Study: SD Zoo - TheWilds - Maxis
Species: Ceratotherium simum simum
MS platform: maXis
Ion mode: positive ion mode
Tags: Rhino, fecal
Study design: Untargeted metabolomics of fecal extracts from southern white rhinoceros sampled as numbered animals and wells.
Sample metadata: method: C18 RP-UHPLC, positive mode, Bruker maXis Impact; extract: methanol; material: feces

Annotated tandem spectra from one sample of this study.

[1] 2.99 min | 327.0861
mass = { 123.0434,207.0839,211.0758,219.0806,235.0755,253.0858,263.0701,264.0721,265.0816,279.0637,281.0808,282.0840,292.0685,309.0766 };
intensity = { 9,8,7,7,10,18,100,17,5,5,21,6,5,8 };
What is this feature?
C18H15O6+; most likely C18H14O6 as [M+H]+. No structure assigned. (p = 0.86).
Assigned peaks: 211.0758: C14H11O2+ loss of C4H4O4; 219.0806: C16H11O+ loss of C2H4O5; 235.0755: C16H11O2+ loss of C2H4O4; 253.0858: C16H13O3+ loss of C2H2O3; 263.0701: C17H11O3+ loss of CH2O2 + H2O; 281.0808: C17H13O4+ loss of CH2O2; 309.0766: C18H13O5+ loss of H2O

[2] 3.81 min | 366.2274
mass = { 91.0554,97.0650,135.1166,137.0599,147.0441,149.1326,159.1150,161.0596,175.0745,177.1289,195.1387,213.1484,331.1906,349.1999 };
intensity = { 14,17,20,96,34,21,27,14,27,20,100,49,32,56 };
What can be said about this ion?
C20H32NO5+; most likely C20H28O5 as [M+NH4]+. No structure assigned. (p = 0.78).
Assigned peaks: 97.0650: C6H9O+; 135.1166: C10H15+; 137.0599: C8H9O2+; 147.0441: C9H7O2+; 149.1326: C11H17+; 161.0596: C10H9O2+; 175.0745: C11H11O2+ loss of C9H21NO3; 195.1387: C12H19O2+ loss of C8H13NO3; 213.1484: C12H21O3+ loss of C8H11NO2; 331.1906: C20H27O4+ loss of H2O + NH3; 349.1999: C20H29O5+ loss of NH3

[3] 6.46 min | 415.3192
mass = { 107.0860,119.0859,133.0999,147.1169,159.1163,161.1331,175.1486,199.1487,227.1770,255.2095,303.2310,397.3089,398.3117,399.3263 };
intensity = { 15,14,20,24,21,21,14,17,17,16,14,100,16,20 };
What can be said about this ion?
The ion is C27H43O3+. Likely class: Steroids and steroid derivatives. (p = 1.00).
Assigned peaks: 107.0860: C8H11+; 119.0859: C9H11+; 147.1169: C11H15+; 159.1163: C12H15+; 161.1331: C12H17+; 175.1486: C13H19+; 199.1487: C15H19+; 303.2310: C20H31O2+ loss of C7H12O; 397.3089: C27H41O2+ loss of H2O

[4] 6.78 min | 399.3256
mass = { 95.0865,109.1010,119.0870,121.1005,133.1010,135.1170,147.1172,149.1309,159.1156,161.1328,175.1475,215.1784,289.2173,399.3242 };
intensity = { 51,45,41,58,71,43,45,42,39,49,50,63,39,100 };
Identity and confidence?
The ion is C27H43O2+. Likely class: Steroids and steroid derivatives. (p = 1.00).
Assigned peaks: 95.0865: C7H11+; 109.1010: C8H13+; 121.1005: C9H13+; 133.1010: C10H13+; 135.1170: C10H15+; 147.1172: C11H15+; 161.1328: C12H17+; 175.1475: C13H19+; 215.1784: C16H23+ loss of C11H20O2; 289.2173: C19H29O2+ loss of C8H14; 399.3242: C27H43O2+ precursor
